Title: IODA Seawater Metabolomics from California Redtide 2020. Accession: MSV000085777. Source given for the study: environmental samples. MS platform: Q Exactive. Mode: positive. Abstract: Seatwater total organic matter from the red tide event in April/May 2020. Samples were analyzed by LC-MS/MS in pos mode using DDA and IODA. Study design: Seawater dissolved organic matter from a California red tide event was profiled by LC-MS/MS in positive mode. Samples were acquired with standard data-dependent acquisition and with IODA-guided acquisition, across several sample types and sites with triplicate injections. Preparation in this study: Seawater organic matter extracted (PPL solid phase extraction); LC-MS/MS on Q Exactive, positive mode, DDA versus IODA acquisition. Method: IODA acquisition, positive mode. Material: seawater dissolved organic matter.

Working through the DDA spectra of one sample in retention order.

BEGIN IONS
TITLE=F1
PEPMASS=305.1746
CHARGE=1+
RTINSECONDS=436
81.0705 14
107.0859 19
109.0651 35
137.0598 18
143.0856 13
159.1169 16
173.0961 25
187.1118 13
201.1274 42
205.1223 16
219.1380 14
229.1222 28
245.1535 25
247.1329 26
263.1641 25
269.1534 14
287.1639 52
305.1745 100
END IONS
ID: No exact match. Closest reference: Dihydroartemisinin, CC1CCC2C(C)C(O)OC3OC4(C)CCC1C32OO4 ([M+H-2H2O]+ 249.1485), shifted by +56.0262 (+C3H4O). 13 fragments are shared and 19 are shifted. That gives C18H25O4+. The formula is firmer than the structure.

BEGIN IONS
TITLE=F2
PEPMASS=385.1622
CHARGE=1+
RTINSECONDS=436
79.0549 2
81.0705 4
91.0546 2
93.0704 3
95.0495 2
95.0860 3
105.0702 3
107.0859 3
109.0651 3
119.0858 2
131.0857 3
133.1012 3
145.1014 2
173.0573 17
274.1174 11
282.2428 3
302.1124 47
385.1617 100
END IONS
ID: Ion C20H26NaO6+, likely [M+Na]+ of C20H26O6; structure open.
Chance of each structure for C20H26O6 [M+Na]+: 0.06 Enmein, C=C1C(=O)C23CC1CCC2C12COC(O)C1C(C)(C)C(O)CC2OC3=O; 0.04 Secoisolariciresinol, COc1cc(CC(CO)C(CO)Cc2ccc(O)c(OC)c2)ccc1O; 0.90 something else

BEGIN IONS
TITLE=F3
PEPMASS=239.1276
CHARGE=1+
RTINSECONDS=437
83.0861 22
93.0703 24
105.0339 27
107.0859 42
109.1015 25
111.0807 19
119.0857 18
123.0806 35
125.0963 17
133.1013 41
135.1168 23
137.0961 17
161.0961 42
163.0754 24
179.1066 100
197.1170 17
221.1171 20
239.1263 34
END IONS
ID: Ion C13H19O4+, likely [M+H]+ of C13H18O4; structure open.

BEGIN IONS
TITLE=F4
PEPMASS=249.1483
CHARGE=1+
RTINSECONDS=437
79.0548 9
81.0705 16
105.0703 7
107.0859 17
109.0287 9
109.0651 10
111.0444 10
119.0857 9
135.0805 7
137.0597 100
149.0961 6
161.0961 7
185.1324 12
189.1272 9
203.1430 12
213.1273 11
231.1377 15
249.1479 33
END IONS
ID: Ion C15H21O3+, likely [M+H]+ of C15H20O3; structure open.

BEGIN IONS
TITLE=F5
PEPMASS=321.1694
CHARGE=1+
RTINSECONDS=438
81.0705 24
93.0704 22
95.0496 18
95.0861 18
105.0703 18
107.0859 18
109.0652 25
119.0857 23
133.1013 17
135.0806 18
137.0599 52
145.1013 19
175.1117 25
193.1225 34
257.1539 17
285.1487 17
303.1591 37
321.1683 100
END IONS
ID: Ion formula C18H25O5+; adduct and structure open.

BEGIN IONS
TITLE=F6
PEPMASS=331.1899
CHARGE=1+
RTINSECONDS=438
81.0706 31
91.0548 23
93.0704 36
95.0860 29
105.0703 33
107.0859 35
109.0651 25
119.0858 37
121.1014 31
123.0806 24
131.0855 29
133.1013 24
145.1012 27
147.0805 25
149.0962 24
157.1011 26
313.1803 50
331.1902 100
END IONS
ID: Ion formula C20H27O4+; adduct and structure open.

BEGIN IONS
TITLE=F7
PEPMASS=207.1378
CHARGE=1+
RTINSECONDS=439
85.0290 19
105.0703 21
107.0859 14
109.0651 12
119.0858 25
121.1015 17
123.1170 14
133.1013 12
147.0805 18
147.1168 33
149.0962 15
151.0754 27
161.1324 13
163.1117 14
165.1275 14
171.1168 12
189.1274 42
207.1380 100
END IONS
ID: Ion formula C13H19O2+; adduct and structure open.

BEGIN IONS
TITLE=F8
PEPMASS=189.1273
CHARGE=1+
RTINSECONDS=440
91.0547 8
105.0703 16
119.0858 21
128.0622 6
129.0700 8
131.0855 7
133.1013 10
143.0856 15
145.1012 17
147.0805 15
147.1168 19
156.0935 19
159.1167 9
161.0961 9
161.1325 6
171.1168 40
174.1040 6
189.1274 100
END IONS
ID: Ion formula C13H17O+; adduct and structure open.

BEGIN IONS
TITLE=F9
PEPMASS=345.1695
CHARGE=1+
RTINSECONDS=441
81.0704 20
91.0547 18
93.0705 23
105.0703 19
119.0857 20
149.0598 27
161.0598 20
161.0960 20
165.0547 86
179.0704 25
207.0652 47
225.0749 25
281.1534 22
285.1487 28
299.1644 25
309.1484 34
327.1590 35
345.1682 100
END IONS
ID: Ion formula C20H25O5+; adduct and structure open.

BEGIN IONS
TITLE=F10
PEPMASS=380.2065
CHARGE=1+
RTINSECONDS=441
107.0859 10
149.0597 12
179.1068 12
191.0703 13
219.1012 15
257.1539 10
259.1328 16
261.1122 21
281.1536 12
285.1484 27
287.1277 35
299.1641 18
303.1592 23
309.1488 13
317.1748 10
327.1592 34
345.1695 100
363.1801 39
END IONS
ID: Ion C20H30NO6+, likely [M+NH4]+ of C20H26O6; structure open.

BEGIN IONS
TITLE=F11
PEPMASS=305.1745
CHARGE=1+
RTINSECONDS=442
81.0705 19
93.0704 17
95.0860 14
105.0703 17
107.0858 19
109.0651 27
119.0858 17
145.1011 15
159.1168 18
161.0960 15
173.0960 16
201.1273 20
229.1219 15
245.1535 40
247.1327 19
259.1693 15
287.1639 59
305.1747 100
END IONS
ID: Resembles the [M+H-2H2O]+ spectrum of Dihydroartemisinin (CC1CCC2C(C)C(O)OC3OC4(C)CCC1C32OO4, m/z 249.1485); the precursor differs by +C3H4O. 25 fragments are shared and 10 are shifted. That gives C18H25O4+. The formula is firmer than the structure.

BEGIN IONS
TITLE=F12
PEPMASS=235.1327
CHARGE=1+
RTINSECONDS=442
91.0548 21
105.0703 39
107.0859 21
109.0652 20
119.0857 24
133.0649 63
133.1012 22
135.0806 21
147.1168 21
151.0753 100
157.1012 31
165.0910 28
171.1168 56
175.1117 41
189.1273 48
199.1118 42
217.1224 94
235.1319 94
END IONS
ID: Level 3: related to the [M+H]+ ion of parthenolide, C=C1C(=O)OC2C1CCC(C)=CCCC1(C)OC21, with -CH2 (-14.0157 Da). 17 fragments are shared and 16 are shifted. That gives C14H18O3 ([M+H]+). The link is tentative.
